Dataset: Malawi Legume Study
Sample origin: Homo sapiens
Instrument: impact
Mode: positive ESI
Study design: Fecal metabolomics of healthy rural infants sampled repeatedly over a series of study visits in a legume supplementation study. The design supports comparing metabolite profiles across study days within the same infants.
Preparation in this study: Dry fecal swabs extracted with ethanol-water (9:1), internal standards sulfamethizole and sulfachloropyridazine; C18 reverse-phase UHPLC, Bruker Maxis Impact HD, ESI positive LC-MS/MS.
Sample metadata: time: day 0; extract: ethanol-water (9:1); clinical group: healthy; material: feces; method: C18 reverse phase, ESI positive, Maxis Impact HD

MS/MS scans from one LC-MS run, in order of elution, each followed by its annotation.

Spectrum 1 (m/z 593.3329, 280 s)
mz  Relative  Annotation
124.0758  6  C7H10NO+
164.0710  5  C9H10NO2+
180.1020  72  C10H14NO2+
181.1055  7
303.1703  100  C17H23N2O3+
304.1733  20
343.1646  11  C19H23N2O4+
344.1711  7
468.2484  16  C26H34N3O5+
469.2545  4
593.3329  24  precursor
Assignment: Ion C33H45N4O6+, likely [M+H]+ of C33H44N4O6; structure open.
Structure candidates for C33H44N4O6 [M+H]+, most likely first: 47% Urobilinogen, CCC1=C(C)C(Cc2[nH]c(Cc3[nH]c(CC4NC(=O)C(C)=C4CC)c(C)c3CCC(=O)O)c(CCC(=O)O)c2C)NC1=O; 14% CCC1=C(C)C(Cc2[nH]c(Cc3[nH]c(CC4NC(=O)C(CC)=C4C)c(C)c3CCC(=O)O)c(CCC(=O)O)c2C)NC1=O; 39% something else

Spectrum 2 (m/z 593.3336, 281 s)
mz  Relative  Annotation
124.0763  5  C7H10NO+
180.1020  67  C10H14NO2+
181.1051  8
303.1702  100  C17H23N2O3+
304.1727  17
343.1645  10  C19H23N2O4+
344.1712  7
468.2496  19  C26H34N3O5+
469.2543  4
593.3331  20  precursor
Assignment: Ion C33H45N4O6+, likely [M+H]+ of C33H44N4O6; structure open. Likely class: Tetrapyrroles and derivatives.
Structure candidates for C33H44N4O6 [M+H]+, most likely first: 47% Urobilinogen, CCC1=C(C)C(Cc2[nH]c(Cc3[nH]c(CC4NC(=O)C(C)=C4CC)c(C)c3CCC(=O)O)c(CCC(=O)O)c2C)NC1=O; 14% CCC1=C(C)C(Cc2[nH]c(Cc3[nH]c(CC4NC(=O)C(CC)=C4C)c(C)c3CCC(=O)O)c(CCC(=O)O)c2C)NC1=O; 39% something else

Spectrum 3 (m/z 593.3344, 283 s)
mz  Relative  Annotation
124.0746  8
164.0710  3
180.1010  88  C10H14NO2+
181.1053  7
303.1710  100  C17H23N2O3+
304.1740  19
343.1651  33  C19H23N2O4+
344.1712  11
468.2475  20  C26H34N3O5+
469.2552  5  C28H37O6+
591.3168  5
593.3337  29  precursor
Assignment: Ion C33H45N4O6+, likely [M+H]+ of C33H44N4O6; structure open.
Structure candidates for C33H44N4O6 [M+H]+, most likely first: 47% Urobilinogen, CCC1=C(C)C(Cc2[nH]c(Cc3[nH]c(CC4NC(=O)C(C)=C4CC)c(C)c3CCC(=O)O)c(CCC(=O)O)c2C)NC1=O; 14% CCC1=C(C)C(Cc2[nH]c(Cc3[nH]c(CC4NC(=O)C(CC)=C4C)c(C)c3CCC(=O)O)c(CCC(=O)O)c2C)NC1=O; 39% something else

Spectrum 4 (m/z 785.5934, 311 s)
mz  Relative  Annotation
161.1323  3
357.2787  100  C24H37O2+
358.2821  25
359.2849  3
375.2896  15  C24H39O3+
376.2917  4
Assignment: Composition C48H81O8+; not identified further. Likely class: Steroids and steroid derivatives.

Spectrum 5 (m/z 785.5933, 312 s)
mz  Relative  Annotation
161.1326  3
195.1385  3
357.2794  100  C24H37O2+
358.2824  23
359.2851  4
375.2886  12  C24H39O3+
376.2945  4
Assignment: Composition C48H81O8+; not identified further.

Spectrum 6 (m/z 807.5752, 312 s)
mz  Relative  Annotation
135.1141  3
357.2768  25
358.2815  11
414.2475  4
415.2811  100
416.2882  34
417.2895  5
431.2453  6  C25H35O6+
433.2916  32
434.2954  11
449.2568  13  C25H37O7+
450.2655  5
467.2553  4
787.5070  4
805.5220  5
807.5748  9  precursor
Assignment: Composition C48H80NaO8+; not identified further.

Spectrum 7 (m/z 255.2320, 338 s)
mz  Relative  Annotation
83.0858  36  C6H11+
85.1022  26  C6H13+
95.0855  28  C7H11+
97.0656  24  C6H9O+
97.1005  28  C7H13+
111.0807  22  C7H11O+
121.1008  21  C9H13+
135.1176  21  C10H15+
139.1125  28  C9H15O+
149.1315  32
153.1266  27  C10H17O+
163.1474  21
167.1439  27  C11H19O+
181.1580  22  C12H21O+
219.2098  99  C16H27+
237.2210  100  C16H29O+
238.2271  19
255.2333  22  precursor
Assignment: Composition C16H31O2+; not identified further.

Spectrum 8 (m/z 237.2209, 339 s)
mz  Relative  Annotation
81.0704  14  C6H9+
93.0686  11
97.1005  10  C7H13+
99.9806  4
107.0850  9  C8H11+
109.0998  8
111.0890  7
121.1012  10  C9H13+
123.1177  4  C9H15+
125.0965  4  C8H13O+
135.1176  7  C10H15+
167.0299  5
168.9275  6
215.0247  5
215.0441  4
219.2106  49  C16H27+
231.0886  9
237.2211  100  precursor
Assignment: Composition C16H29O+; not identified further.
Structure candidates for C16H28O [M+H]+, most likely first: 10% Ambroxide, CC1(C)CCCC2(C)C1CCC1(C)OCCC12; 90% something else

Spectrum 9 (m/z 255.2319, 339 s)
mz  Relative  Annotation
81.0697  19  C6H9+
83.0858  33  C6H11+
85.1012  22  C6H13+
95.0860  21  C7H11+
97.0649  16  C6H9O+
97.1019  30  C7H13+
121.1010  21  C9H13+
125.0965  25  C8H13O+
135.1168  40  C10H15+
139.1115  28  C9H15O+
149.1322  36
153.1275  26  C10H17O+
163.1480  30
167.1427  16  C11H19O+
181.1584  22  C12H21O+
219.2103  87  C16H27+
237.2211  100  C16H29O+
238.2240  18
Assignment: Composition C16H31O2+; not identified further.

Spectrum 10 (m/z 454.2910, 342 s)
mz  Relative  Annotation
120.0784  6
123.1152  9
135.1199  6
140.0710  6  C7H10NO2+
142.9435  10
177.0059  9
188.9767  7
224.1394  6  C9H23NO3P+
282.2678  6
313.2748  100  C19H37O3+
314.2709  9  C18H36NO3+
363.1931  6
388.8891  7
390.9861  6
391.9247  6
428.9884  6
446.7568  6
454.2957  16  precursor
Assignment: LPE 16:0, C21H44NO7P, [M+H]+; lysophosphatidylethanolamine by its class-specific fragments.

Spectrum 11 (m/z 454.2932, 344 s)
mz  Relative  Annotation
104.1062  4
136.9264  5
156.0062  4
217.9897  4
229.0801  5
241.1284  4
275.2518  4
277.0012  4
282.2387  4
313.1587  4
313.2749  100  C19H37O3+
314.2061  4
314.2766  15
331.2145  5
401.0323  4
430.5292  4
434.2697  4
454.2964  11  precursor
Assignment: Fragments are those of a lysophosphatidylethanolamine. Mass fits LPE 16:0, C21H44NO7P, as [M+H]+.

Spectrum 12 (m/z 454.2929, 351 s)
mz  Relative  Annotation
216.0660  4
282.2802  5  C18H36NO+
313.2726  100  C19H37O3+
314.2761  13
393.2387  3
436.2828  12  C21H43NO6P+
437.2846  3
454.2933  49  precursor
Assignment: lysophosphatidylethanolamine; LPE 16:0; C21H44NO7P; [M+H]+.

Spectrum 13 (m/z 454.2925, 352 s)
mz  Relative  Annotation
155.0100  4  C3H8O5P+
216.0620  4  C5H15NO6P+
282.2776  9  C18H36NO+
313.2737  100  C19H37O3+
314.2764  20
393.2404  8  C19H38O6P+
436.2838  19  C21H43NO6P+
437.2794  6
454.2939  49  precursor
Assignment: Level 3: LPE 16:0 | C21H44NO7P | [M+H]+.

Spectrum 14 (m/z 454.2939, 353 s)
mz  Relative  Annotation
216.0616  8  C5H15NO6P+
282.2791  9  C18H36NO+
313.2733  100  C19H37O3+
314.2762  22
393.2382  10  C19H38O6P+
436.2820  22  C21H43NO6P+
437.2845  7
454.2914  51  precursor
Assignment: lysophosphatidylethanolamine; LPE 16:0; C21H44NO7P; [M+H]+.

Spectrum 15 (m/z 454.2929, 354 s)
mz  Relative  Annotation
216.0621  6  C5H15NO6P+
282.2787  7  C18H36NO+
313.2736  100  C19H37O3+
314.2776  23
315.2821  3
393.2406  6  C19H38O6P+
436.2810  18  C21H43NO6P+
437.2838  6
454.2930  48  precursor
Assignment: Level 3: LPE 16:0 | C21H44NO7P | [M+H]+.

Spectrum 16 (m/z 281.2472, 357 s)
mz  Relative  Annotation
83.0860  68  C6H11+
95.0849  33  C7H11+
97.1008  63  C7H13+
109.1012  28  C8H13+
111.1163  53  C8H15+
119.0851  18  C9H11+
121.1015  24  C9H13+
125.1329  27  C9H17+
133.1002  24  C10H13+
147.1168  25  C11H15+
149.1299  21
163.1472  23  C12H19+
165.1265  27  C11H17O+
179.1426  22  C12H19O+
245.2248  73  C18H29+
246.2326  19
263.2358  100  C18H31O+
281.2484  24  precursor
Assignment: Composition C18H33O2+; not identified further.

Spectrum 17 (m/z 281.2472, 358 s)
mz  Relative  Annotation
81.0704  25  C6H9+
83.0857  67  C6H11+
95.0854  25  C7H11+
97.1016  57  C7H13+
109.1016  18  C8H13+
111.1167  57  C8H15+
121.1014  18  C9H13+
123.1173  15  C9H15+
125.1329  27  C9H17+
133.1009  16  C10H13+
149.1324  14  C11H17+
151.1107  17  C10H15O+
161.1322  23
245.2262  53  C18H29+
246.2293  14
263.2368  100  C18H31O+
264.2404  18
281.2475  16  precursor
Assignment: Composition C18H33O2+; not identified further.

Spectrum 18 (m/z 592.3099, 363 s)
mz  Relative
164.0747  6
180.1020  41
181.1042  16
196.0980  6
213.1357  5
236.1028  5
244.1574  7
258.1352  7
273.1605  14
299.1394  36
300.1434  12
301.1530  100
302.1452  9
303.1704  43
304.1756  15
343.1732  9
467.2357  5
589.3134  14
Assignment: No annotation.

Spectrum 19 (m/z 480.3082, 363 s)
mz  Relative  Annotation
117.1490  8
131.0905  7
151.9895  7
208.0478  7
216.0588  9
219.1819  9
288.1432  8
339.2908  100  C21H39O3+
340.2922  39
341.2708  9  C20H37O4+
382.1298  7
389.2684  8
419.2674  12
462.3024  23
474.2272  7
477.2628  8
478.2916  10
480.3080  60  precursor
Assignment: [M+H]+ of LPE 18:1, C23H46NO7P (rule-based lipid annotation).

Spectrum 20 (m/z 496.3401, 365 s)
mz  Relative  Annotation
86.0964  3  C5H12N+
104.1070  24  C5H14NO+
125.0002  5  C2H6O4P+
184.0730  57  C5H15NO4P+
185.0763  4
313.2735  3  C19H37O3+
478.3331  3  C24H49NO6P+
496.3398  100  precursor
Assignment: Lipid: LPC 16:0 (C24H50NO7P, [M+H]+).
